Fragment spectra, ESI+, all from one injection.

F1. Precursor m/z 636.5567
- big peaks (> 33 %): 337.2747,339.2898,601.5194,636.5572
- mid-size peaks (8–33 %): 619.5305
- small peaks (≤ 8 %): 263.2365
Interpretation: Fragments are those of a diacylglycerol. Mass fits DG 18:1_18:2, C39H70O5, as [M+NH4]+. Retention 462 s.
Peaks:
  263.2365 = C18H31O+
  337.2747 = C21H37O3+
  339.2898 = C21H39O3+
  601.5194 = C39H69O4+
  619.5305 = C39H71O5+
  636.5572 = precursor

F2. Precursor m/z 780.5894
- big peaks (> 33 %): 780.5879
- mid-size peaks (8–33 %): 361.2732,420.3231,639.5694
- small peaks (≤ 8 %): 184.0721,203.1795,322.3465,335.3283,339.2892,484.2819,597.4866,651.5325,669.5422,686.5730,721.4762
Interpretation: C45H83NO7P+; most likely C45H82NO7P as [M+H]+. No structure assigned. Class: Glycerophospholipids. Confidence 0.99. Retention 476 s.
Peaks:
  184.0721 = C5H15NO4P+
  203.1795 = C15H23+
  322.3465 = C22H44N+
  339.2892 = C21H39O3+
  361.2732 = C23H37O3+
  484.2819 = C25H43NO6P+
  639.5694 = C43H75O3+
  780.5879 = precursor

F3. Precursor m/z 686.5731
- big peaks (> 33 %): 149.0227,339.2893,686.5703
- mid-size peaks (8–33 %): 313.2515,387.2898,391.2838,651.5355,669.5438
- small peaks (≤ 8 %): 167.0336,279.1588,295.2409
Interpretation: Level 3: DG 18:1_22:5 | C43H72O5 | [M+NH4]+. Double-bond positions are not determined. Retention 476 s.
Peaks:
  149.0227 = C8H5O3+
  167.0336 = C8H7O4+
  279.1588 = C16H23O4+
  295.2409 = C22H31+
  313.2515 = C22H33O+
  339.2893 = C21H39O3+
  387.2898 = C25H39O3+
  391.2838 = C24H39O4+
  651.5355 = C43H71O4+
  669.5438 = C43H73O5+
  686.5703 = precursor

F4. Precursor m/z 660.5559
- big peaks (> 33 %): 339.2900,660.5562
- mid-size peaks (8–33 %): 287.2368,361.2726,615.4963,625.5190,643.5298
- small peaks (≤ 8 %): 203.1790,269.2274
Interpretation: diacylglycerol; DG 18:1_20:4; C41H70O5; [M+NH4]+. Retention 460 s.
Peaks:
  203.1790 = C15H23+
  269.2274 = C20H29+
  287.2368 = C20H31O+
  339.2900 = C21H39O3+
  361.2726 = C23H37O3+
  615.4963 = C39H67O5+
  625.5190 = C41H69O4+
  643.5298 = C41H71O5+
  660.5562 = precursor

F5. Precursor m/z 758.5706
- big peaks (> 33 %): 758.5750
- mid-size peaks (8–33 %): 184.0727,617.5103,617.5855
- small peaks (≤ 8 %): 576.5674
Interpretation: PC 34:2, C42H80NO8P, [M+H]+; phosphatidylcholine by its class-specific fragments. Retention 483 s.
Peaks:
  184.0727 = C5H15NO4P+
  617.5855 = C41H77O3+
  758.5750 = precursor

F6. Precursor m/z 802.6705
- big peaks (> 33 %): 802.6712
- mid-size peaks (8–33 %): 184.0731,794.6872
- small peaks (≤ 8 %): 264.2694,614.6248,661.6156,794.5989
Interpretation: Level 3: PC O-38:1 | C46H92NO7P | [M+H]+. Retention 507 s.
Peaks:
  184.0731 = C5H15NO4P+
  264.2694 = C18H34N+
  614.6248 = C42H80NO+
  661.6156 = C43H81O4+
  802.6712 = precursor

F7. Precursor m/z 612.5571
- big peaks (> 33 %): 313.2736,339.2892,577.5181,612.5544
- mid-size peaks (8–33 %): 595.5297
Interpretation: [M+NH4]+ of DG 16:0_18:1, C37H70O5 (rule-based lipid annotation). Double-bond positions are not determined. Retention 480 s.
Peaks:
  313.2736 = C19H37O3+
  339.2892 = C21H39O3+
  577.5181 = C37H69O4+
  595.5297 = C37H71O5+
  612.5544 = precursor

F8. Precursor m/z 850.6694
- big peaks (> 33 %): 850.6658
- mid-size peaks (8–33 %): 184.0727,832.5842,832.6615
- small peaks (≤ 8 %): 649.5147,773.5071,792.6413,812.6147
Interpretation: ether phosphatidylcholine; PC O-42:5; C50H92NO7P; [M+H]+. Retention 482 s.
Peaks:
  184.0727 = C5H15NO4P+
  649.5147 = C36H74O7P+
  832.6615 = C50H91NO6P+
  850.6658 = precursor

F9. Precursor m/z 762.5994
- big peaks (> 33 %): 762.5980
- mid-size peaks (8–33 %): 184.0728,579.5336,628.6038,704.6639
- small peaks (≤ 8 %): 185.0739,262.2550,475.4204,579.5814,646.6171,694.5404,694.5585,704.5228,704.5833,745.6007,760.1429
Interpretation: Fragments are those of a phosphatidylcholine. Mass fits PC 34:0, C42H84NO8P, as [M+H]+. Only the total of carbons and double bonds is known. Retention 491 s.
Peaks:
  184.0728 = C5H15NO4P+
  262.2550 = C18H32N+
  579.5336 = C37H71O4+
  694.5404 = C37H77NO8P+
  704.5228 = C38H75NO8P+
  762.5980 = precursor

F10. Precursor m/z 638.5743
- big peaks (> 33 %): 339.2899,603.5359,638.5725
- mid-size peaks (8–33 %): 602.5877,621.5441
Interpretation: Head-group and chain ions give diacylglycerol: DG 18:1_18:1, C39H72O5, [M+NH4]+. Retention 485 s.
Peaks:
  339.2899 = C21H39O3+
  603.5359 = C39H71O4+
  621.5441 = C39H73O5+
  638.5725 = precursor

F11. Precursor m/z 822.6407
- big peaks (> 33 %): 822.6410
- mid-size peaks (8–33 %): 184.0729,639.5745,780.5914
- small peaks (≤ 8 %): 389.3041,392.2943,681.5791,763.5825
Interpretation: ether phosphatidylcholine; PC O-40:5; C48H88NO7P; [M+H]+. Retention 462 s.
Peaks:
  184.0729 = C5H15NO4P+
  389.3041 = C25H41O3+
  763.5825 = C45H82NO6P+•
  780.5914 = C45H83NO7P+
  822.6410 = precursor

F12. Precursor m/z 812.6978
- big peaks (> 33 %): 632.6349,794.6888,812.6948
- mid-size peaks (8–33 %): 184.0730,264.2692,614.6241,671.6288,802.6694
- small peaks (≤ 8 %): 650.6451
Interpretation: C48H94NO8+; most likely C48H93NO8 as [M+H]+. No structure assigned. Class: Sphingolipids. Confidence 0.99. Retention 507 s.
Peaks:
  184.0730 = C9H12O4+•
  264.2692 = C18H34N+
  614.6241 = C42H80NO+
  632.6349 = C42H82NO2+
  650.6451 = C42H84NO3+
  671.6288 = C45H83O3+
  794.6888 = C48H92NO7+
  812.6948 = precursor

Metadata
Species: Mus musculus
Material: plasma
Time: 10 months
Treatment: maternal control diet plus BPA
Dataset: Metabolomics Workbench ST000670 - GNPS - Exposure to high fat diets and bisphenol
